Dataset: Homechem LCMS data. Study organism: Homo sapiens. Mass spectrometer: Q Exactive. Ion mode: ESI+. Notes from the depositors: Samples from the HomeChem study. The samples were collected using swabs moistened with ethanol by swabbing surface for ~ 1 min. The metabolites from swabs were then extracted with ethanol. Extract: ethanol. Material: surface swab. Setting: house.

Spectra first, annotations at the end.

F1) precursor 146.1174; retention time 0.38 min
80.050[3];82.065[4];86.060[4];87.044[100] <C4H7O2+ (loss of C3H9N)>;98.060[7] <C5H8NO+ (loss of C2H8O)>;100.076[2];110.060[2];118.086[38] <C5H12NO2+ (loss of C2H4)>;128.071[10];146.117[63] <C7H16NO2+ (precursor)>
F2) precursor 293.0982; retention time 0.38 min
86.060[9] <C4H8NO+>;88.039[7] <C3H6NO2+>;102.055[4] <C4H8NO2+>;114.055[10] <C5H8NO2+>;132.065[84] <C5H10NO3+>;160.060[100] <C6H10NO4+ from *CCN(CC(=O)O)CC(=O)O>;247.092[2] <C9H15N2O6+ (loss of CH2O2)>;293.099[10] <C10H17N2O8+ (precursor)>
F3) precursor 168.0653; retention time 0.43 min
80.050[1];81.045[1];96.044[1];105.963[7];106.029[1];107.049[1];122.060[2];122.070[1];124.039[43] <C6H6NO2+ (loss of C2H4O)>;124.076[8] <C7H10NO+ (loss of CO2)>;125.060[1];126.055[1];136.076[1];140.071[1];144.958[1];145.035[2];150.055[2] <C8H8NO2+ (loss of H2O)>;150.091[12];153.055[2];168.065[100] <C8H10NO3+ (precursor)>
F4) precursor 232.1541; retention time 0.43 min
80.050[4] <C5H6N+>;86.060[2] <C4H8NO+>;104.071[18] <C4H10NO2+>;110.060[4] <C6H8NO+>;111.080[4] <C7H11O+>;126.091[3] <C7H12NO+>;127.099[10];128.071[3] <C6H10NO2+>;128.107[6] <C7H14NO+>;140.107[4] <C8H14NO+ (loss of C3H8O3)>;142.086[3] <C7H12NO2+ (loss of C4H10O2)>;154.086[6] <C8H12NO2+ (loss of C3H10O2)>;158.081[33] <C7H12NO3+ (loss of C4H10O)>;160.097[3] <C7H14NO3+ (loss of C4H8O)>;166.086[4] <C9H12NO2+ (loss of C2H10O2)>;166.123[2] <C10H16NO+ (loss of CH6O3)>;172.097[4] <C8H14NO3+ (loss of C3H8O)>;196.097[4];196.133[3] <C11H18NO2+ (loss of 2 H2O)>;214.108[12];214.143[21] <C11H20NO3+ (loss of H2O)>;232.154[100] <C11H22NO4+ (precursor)>
F5) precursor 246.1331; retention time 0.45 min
86.060[2] <C4H8NO+>;86.096[4] <C5H12N+>;87.032[2];87.044[2] <C4H7O2+>;99.044[2] <C5H7O2+>;102.091[2] <C5H12NO+>;104.071[3] <C4H10NO2+>;106.086[1] <C4H12NO2+>;114.055[2] <C5H8NO2+>;131.058[3];132.065[12] <C5H10NO3+>;142.087[2] <C7H12NO2+>;146.081[4] <C6H12NO3+>;146.118[4] <C7H16NO2+>;182.118[3] <C10H16NO2+ (loss of CH2O2 + H2O)>;200.092[2] <C9H14NO4+ (loss of C2H6O)>;200.128[16] <C10H18NO3+ (loss of CH2O2)>;210.113[3] <C11H16NO3+ (loss of 2 H2O)>;218.139[2] <C10H20NO4+ (loss of CO)>;228.089[2];228.123[19] <C11H18NO4+ (loss of H2O)>;246.134[100] <C11H20NO5+ (precursor)>
F6) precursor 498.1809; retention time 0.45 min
85.029[20] <C4H5O2+>;97.029[9] <C5H5O2+>;109.028[3];125.023[43] <C6H5O3+>;127.039[7] <C6H7O3+>;139.039[3];145.049[10] <C6H9O4+>;157.050[100] <C7H9O4+>;163.060[2];181.049[3];193.049[4];223.060[3];283.082[2]
F7) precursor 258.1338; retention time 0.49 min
84.081[2];86.060[7] <C4H8NO+>;87.044[2];99.044[2];104.107[3];128.071[2];166.050[2];167.058[4];168.066[3];169.073[5];180.065[2];182.081[81] <C9H12NO3+ (loss of C3H8O2)>;194.081[2];195.089[2];196.097[5] <C10H14NO3+ (loss of C2H6O2)>;200.128[2];213.100[69] <C10H15NO4+•>;222.149[4];226.143[2];240.123[17] <C12H18NO4+ (loss of H2O)>;240.160[6];258.134[100] <C12H20NO5+ (precursor)>
F8) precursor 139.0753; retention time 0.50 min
79.054[11] <C6H7+ (loss of C2H4O2)>;81.034[1];81.070[4] <C6H9+ (loss of C2H2O2)>;83.049[17] <C5H7O+ (loss of C3H4O)>;83.086[8] <C6H11+ (loss of C2O2)>;91.054[13] <C7H7+ (loss of CH4O2)>;93.070[51] <C7H9+ (loss of CH2O2)>;95.049[18] <C6H7O+ (loss of C2H4O)>;95.085[5] <C7H11+ (loss of CO2)>;97.028[2];97.065[58] <C6H9O+ (loss of C2H2O)>;103.054[2];109.065[7] <C7H9O+ (loss of CH2O)>;111.044[8] <C6H7O2+ (loss of C2H4)>;111.080[53] <C7H11O+ (loss of CO)>;113.964[2];121.029[1];121.040[6];121.065[32] <C8H9O+ (loss of H2O)>;121.101[2];139.075[100] <C8H11O2+ (precursor)>
F9) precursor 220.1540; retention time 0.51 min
88.076[3];130.123[25] <C7H16NO+ (loss of C3H6O3)>;174.077[4];174.149[100] <C9H20NO2+ (loss of CH2O2)>;202.123[5];202.144[3];220.154[26] <C10H22NO4+ (precursor)>
F10) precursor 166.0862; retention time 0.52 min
103.054[4] <C8H7+ (loss of CH5NO2)>;120.081[100] <C8H10N+ (loss of CH2O2)>;122.096[7];131.049[3] <C9H7O+ (loss of H2O + NH3)>;138.055[3];148.112[3];166.086[14] <C9H12NO2+ (precursor)>
F11) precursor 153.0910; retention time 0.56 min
79.054[11] <C6H7+ (loss of C3H6O2)>;81.070[6] <C6H9+ (loss of C3H4O2)>;83.049[7] <C5H7O+ (loss of C4H6O)>;91.054[5] <C7H7+ (loss of C2H6O2)>;93.070[20] <C7H9+ (loss of C2H4O2)>;95.049[63] <C6H7O+ (loss of C3H6O)>;97.028[3];97.065[6] <C6H9O+ (loss of C3H4O)>;99.044[4];107.049[21] <C7H7O+ (loss of C2H6O)>;107.086[14] <C8H11+ (loss of CH2O2)>;108.961[2];109.065[13] <C7H9O+ (loss of C2H4O)>;111.044[10] <C6H7O2+ (loss of C3H6)>;111.080[100] <C7H11O+ (loss of C2H2O)>;111.968[5];123.081[3];125.060[9] <C7H9O2+ (loss of C2H4)>;125.096[5];135.044[8];135.080[15];153.091[47] <C9H13O2+ (precursor)>
F12) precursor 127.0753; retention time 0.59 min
79.054[17] <C6H7+ (loss of CH4O2)>;81.034[19] <C5H5O+ (loss of C2H6O)>;81.070[63] <C6H9+ (loss of CH2O2)>;83.049[21] <C5H7O+ (loss of C2H4O)>;85.028[100] <C4H5O2+ (loss of C3H6)>;85.065[12] <C5H9O+ (loss of C2H2O)>;99.044[2];99.080[4] <C6H11O+ (loss of CO)>;109.028[12];109.065[19] <C7H9O+ (loss of H2O)>;127.075[43] <C7H11O2+ (precursor)>
F13) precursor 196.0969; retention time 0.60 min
87.044[2];95.036[4];96.044[3] <C5H6NO+>;106.065[1];122.060[1];123.068[4];124.039[12] <C6H6NO2+ (loss of C4H8O)>;136.075[2];138.055[2];150.055[4] <C8H8NO2+ (loss of C2H6O)>;150.091[3] <C9H12NO+ (loss of CH2O2)>;152.057[2];152.070[2] <C8H10NO2+ (loss of C2H4O)>;166.086[1];168.066[49] <C8H10NO3+ (loss of C2H4)>;172.952[2];173.012[2];178.086[7] <C10H12NO2+ (loss of H2O)>;178.122[3];190.953[1];191.023[2];196.097[100] <C10H14NO3+ (precursor)>
F14) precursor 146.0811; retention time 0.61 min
80.050[3];82.065[4] <C5H8N+ (loss of CH2O2 + H2O)>;83.086[2];86.097[58];87.044[25] <C4H7O2+ (loss of C2H5NO)>;98.060[6] <C5H8NO+ (loss of CH4O2)>;100.039[17] <C4H6NO2+ (loss of C2H6O)>;100.047[4];100.076[2];110.060[3];118.050[100] <C4H8NO3+ (loss of C2H4)>;118.086[5] <C5H12NO2+ (loss of CO)>;128.071[15] <C6H10NO2+ (loss of H2O)>;146.081[32] <C6H12NO3+ (precursor)>
F15) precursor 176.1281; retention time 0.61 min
81.070[18] <C6H9+ (loss of C2H9NO3)>;86.096[28] <C5H12N+ (loss of C3H6O3)>;88.039[22] <C3H6NO2+ (loss of C5H12O)>;95.086[19] <C7H11+ (loss of CH7NO3)>;98.096[62] <C6H12N+ (loss of C2H6O3)>;99.080[7] <C6H11O+ (loss of C2H7NO2)>;100.112[74] <C6H14N+ (loss of C2H4O3)>;104.071[5] <C4H10NO2+ (loss of C4H8O)>;112.112[9] <C7H14N+ (loss of CH2O2 + H2O)>;116.107[100] <C6H14NO+ (loss of C2H4O2)>;123.081[12];128.071[4];130.065[3];130.123[18] <C7H16NO+ (loss of CH2O2)>;140.107[13] <C8H14NO+ (loss of 2 H2O)>;141.091[9] <C8H13O2+ (loss of H2O + NH3)>;148.075[5];148.097[6] <C6H14NO3+ (loss of C2H4)>;158.081[8];158.096[15];158.117[43] <C8H16NO2+ (loss of H2O)>;176.128[41] <C8H18NO3+ (precursor)>
F16) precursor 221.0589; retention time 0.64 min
107.060[2] <C6H7N2+>;108.068[5] <C6H8N2+•>;159.079[1];169.063[2];185.082[18] <C10H9N4+ (loss of HCl)>;186.090[49] <C10H10N4+•>;203.147[2];204.032[2] <C10H7ClN3+ (loss of NH3)>;221.059[100] <C10H10ClN4+ (precursor)>
F17) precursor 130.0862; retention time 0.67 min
84.044[100] <C4H6NO+ (loss of C2H6O)>;84.081[2];85.028[31] <C4H5O2+ (loss of C2H7N)>;85.065[11] <C5H9O+ (loss of CH3NO)>;97.008[2];130.086[13] <C6H12NO2+ (precursor)>
F18) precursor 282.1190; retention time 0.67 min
153.041[2];164.057[53] <C6H6N5O+>;178.086[2];192.051[10] <C7H6N5O2+ (loss of C4H10O2)>;208.083[82] <C8H10N5O2+ (loss of C3H6O2)>;236.078[48] <C9H10N5O3+ (loss of C2H6O)>;238.093[4] <C9H12N5O3+ (loss of C2H4O)>;264.160[3];282.119[100] <C11H16N5O4+ (precursor)>
F19) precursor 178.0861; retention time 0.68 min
91.054[1] <C7H7+ (loss of C3H5NO2)>;119.049[3] <C8H7O+ (loss of C2H5NO)>;132.081[1] <C9H10N+ (loss of CH2O2)>;134.060[2] <C8H8NO+ (loss of C2H4O)>;136.076[11] <C8H10NO+ (loss of C2H2O)>;146.060[1] <C9H8NO+ (loss of CH4O)>;150.091[2] <C9H12NO+ (loss of CO)>;160.076[7] <C10H10NO+ (loss of H2O)>;160.112[1];163.063[3] <C9H9NO2+•>;172.953[1];178.086[100] <C10H12NO2+ (precursor)>
F20) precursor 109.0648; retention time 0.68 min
79.054[42] <C6H7+ (loss of CH2O)>;81.034[13] <C5H5O+ (loss of C2H4)>;81.070[47] <C6H9+ (loss of CO)>;91.054[3] <C7H7+ (loss of H2O)>;94.041[2];95.049[2] <C6H7O+ (loss of CH2)>;107.049[1];109.065[100] <C7H9O+ (precursor)>
F21) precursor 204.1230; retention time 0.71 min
81.070[12] <C6H9+>;84.044[6] <C4H6NO+>;86.060[27] <C4H8NO+>;96.044[12] <C5H6NO+>;97.028[10] <C5H5O2+>;99.080[9] <C6H11O+>;100.076[19] <C5H10NO+>;104.071[9] <C4H10NO2+>;109.065[8] <C7H9O+ (loss of C2H9NO3)>;114.055[15] <C5H8NO2+ (loss of C4H10O2)>;116.071[37] <C5H10NO2+ (loss of C4H8O2)>;126.091[8] <C7H12NO+ (loss of C2H6O3)>;127.075[8] <C7H11O2+ (loss of C2H7NO2)>;141.091[34] <C8H13O2+ (loss of CH5NO2)>;156.129[6];158.117[8] <C8H16NO2+ (loss of CH2O2)>;162.128[16];168.065[6];169.086[19] <C9H13O3+ (loss of H2O + NH3)>;186.112[100] <C9H16NO3+ (loss of H2O)>;187.096[11] <C9H15O4+ (loss of NH3)>;204.123[84] <C9H18NO4+ (precursor)>
F22) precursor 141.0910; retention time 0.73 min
79.054[6] <C6H7+ (loss of C2H6O2)>;81.070[18] <C6H9+ (loss of C2H4O2)>;85.029[3];85.065[4] <C5H9O+ (loss of C3H4O)>;93.070[3];95.049[35] <C6H7O+ (loss of C2H6O)>;95.086[48] <C7H11+ (loss of CH2O2)>;97.028[12] <C5H5O2+ (loss of C3H8)>;97.065[100] <C6H9O+ (loss of C2H4O)>;99.044[23] <C5H7O2+ (loss of C3H6)>;99.080[8] <C6H11O+ (loss of C2H2O)>;109.028[2];111.080[2];113.060[12] <C6H9O2+ (loss of C2H4)>;113.096[7] <C7H13O+ (loss of CO)>;123.044[6];123.080[25];141.091[26] <C8H13O2+ (precursor)>
F23) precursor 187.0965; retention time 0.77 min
79.054[5] <C6H7+>;81.070[55] <C6H9+>;83.050[2];85.028[4];85.065[4];90.948[3];95.086[19] <C7H11+ (loss of C2H4O4)>;97.065[16] <C6H9O+ (loss of C3H6O3)>;99.044[5] <C5H7O2+ (loss of C4H8O2)>;99.080[45] <C6H11O+ (loss of C3H4O3)>;107.086[3];109.065[34] <C7H9O+ (loss of C2H6O3)>;111.044[5] <C6H7O2+ (loss of C3H8O2)>;113.096[6] <C7H13O+ (loss of C2H2O3)>;123.080[27];127.075[26] <C7H11O2+ (loss of C2H4O2)>;129.054[3];141.091[100] <C8H13O2+ (loss of CH2O2)>;151.075[13] <C9H11O2+ (loss of 2 H2O)>;159.081[2];169.086[24] <C9H13O3+ (loss of H2O)>;187.096[7] <C9H15O4+ (precursor)>
F24) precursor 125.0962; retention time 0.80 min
79.054[23] <C6H7+ (loss of C2H6O)>;81.070[17] <C6H9+ (loss of C2H4O)>;83.049[41] <C5H7O+ (loss of C3H6)>;83.086[4] <C6H11+ (loss of C2H2O)>;91.054[6] <C7H7+ (loss of CH6O)>;95.049[3] <C6H7O+ (loss of C2H6)>;95.085[2];97.028[4];97.065[36] <C6H9O+ (loss of C2H4)>;97.101[3] <C7H13+ (loss of CO)>;105.070[5];107.049[3];107.086[60] <C8H11+ (loss of H2O)>;109.065[4] <C7H9O+ (loss of CH4)>;110.036[1];111.044[2];125.096[100]
F25) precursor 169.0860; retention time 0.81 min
79.054[6] <C6H7+ (loss of C3H6O3)>;81.070[32] <C6H9+ (loss of C3H4O3)>;91.054[4] <C7H7+ (loss of C2H6O3)>;95.049[7] <C6H7O+ (loss of C3H6O2)>;95.085[30] <C7H11+ (loss of C2H2O3)>;97.065[16] <C6H9O+ (loss of C3H4O2)>;99.044[30] <C5H7O2+ (loss of C4H6O)>;99.080[26] <C6H11O+ (loss of C3H2O2)>;105.070[7] <C8H9+ (loss of CH2O2 + H2O)>;107.086[3];109.065[74] <C7H9O+ (loss of C2H4O2)>;111.044[16] <C6H7O2+ (loss of C3H6O)>;111.080[7] <C7H11O+ (loss of C2H2O2)>;113.096[4] <C7H13O+ (loss of C2O2)>;119.049[3];123.080[60];125.060[3];127.075[16] <C7H11O2+ (loss of C2H2O)>;141.055[7] <C7H9O3+ (loss of C2H4)>;141.091[100] <C8H13O2+ (loss of CO)>;151.075[35] <C9H11O2+ (loss of H2O)>;169.086[40] <C9H13O3+ (precursor)>

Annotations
F1 (146.1174): Composition C7H16NO2+; not identified further. Class: Carboxylic acids and derivatives.
F2 (293.0982): Level 2: EDTA | C10H16N2O8 | [M+H]+ | O=C(O)CN(CCN(CC(=O)O)CC(=O)O)CC(=O)O. Belongs to Carboxylic acids and derivatives.
F3 (168.0653): Composition C8H10NO3+; not identified further. Possibly formed in the source.
F4 (232.1541): Composition C11H22NO4+; not identified further.
F5 (246.1331): Composition C11H20NO5+; not identified further. Class: Carboxylic acids and derivatives. (p = 0.99)
F6 (498.1809): C19H32NO14+; most likely C19H28O14 as [M+NH4]+. No structure assigned.
Chance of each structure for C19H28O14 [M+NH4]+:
COc1cc(OC2OC(COC3OC(CO)C(O)C(O)C3O)C(O)C(O)C2O)cc(O)c1O (in silico), p=0.09
COc1c(O)cc(OC2OC(COC3OC(CO)C(O)C(O)C3O)C(O)C(O)C2O)cc1O (in silico), p=0.04
something else, p=0.87
F7 (258.1338): C12H20NO5+; most likely C12H19NO5 as [M+H]+. No structure assigned.
F8 (139.0753): Composition C8H11O2+; not identified further.
F9 (220.1540): C10H22NO4+; most likely C10H21NO4 as [M+H]+. No structure assigned. Class: Carboxylic acids and derivatives.
Chance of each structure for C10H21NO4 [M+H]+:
CC(C)CC(C(=O)O)N(CCO)CCO (in silico), p=0.14
CCC(C)C(C(=O)O)N(CCO)CCO (in silico), p=0.05
something else, p=0.81
F10 (166.0862): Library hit: Phenylalanine; C9H11NO2; [M+H]+; NC(Cc1ccccc1)C(=O)O. (Carboxylic acids and derivatives)
F11 (153.0910): Composition C9H13O2+; not identified further.
F12 (127.0753): Composition C7H11O2+; not identified further. (p = 1.00)
F13 (196.0969): Composition C10H14NO3+; not identified further. (p = 1.00)
F14 (146.0811): Composition C6H12NO3+; not identified further. Class: Carboxylic acids and derivatives. (p = 1.00)
F15 (176.1281): C8H18NO3+; most likely C8H17NO3 as [M+H]+. No structure assigned. (p = 0.93)
F16 (221.0589): Composition C10H10ClN4+; not identified further. (p = 1.00)
F17 (130.0862): Composition C6H12NO2+; not identified further. (p = 1.00)
F18 (282.1190): C11H16N5O4+; most likely C11H15N5O4 as [M+H]+. No structure assigned.
F19 (178.0861): C10H12NO2+; most likely C10H11NO2 as [M+H]+. No structure assigned.
Chance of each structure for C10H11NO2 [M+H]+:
5-Hydroxytryptophol, OCCc1c[nH]c2ccc(O)cc12, p=0.14
something else, p=0.86
F20 (109.0648): Composition C7H9O+; not identified further.
F21 (204.1230): Composition C9H18NO4+; not identified further. (p = 0.99)
F22 (141.0910): Composition C8H13O2+; not identified further.
F23 (187.0965): C9H15O4+; most likely C9H14O4 as [M+H]+. No structure assigned.
F24 (125.0962): Composition C8H13O+; not identified further. Class: Organooxygen compounds. Possibly formed in the source. (p = 1.00)
F25 (169.0860): Composition C9H13O3+; not identified further.
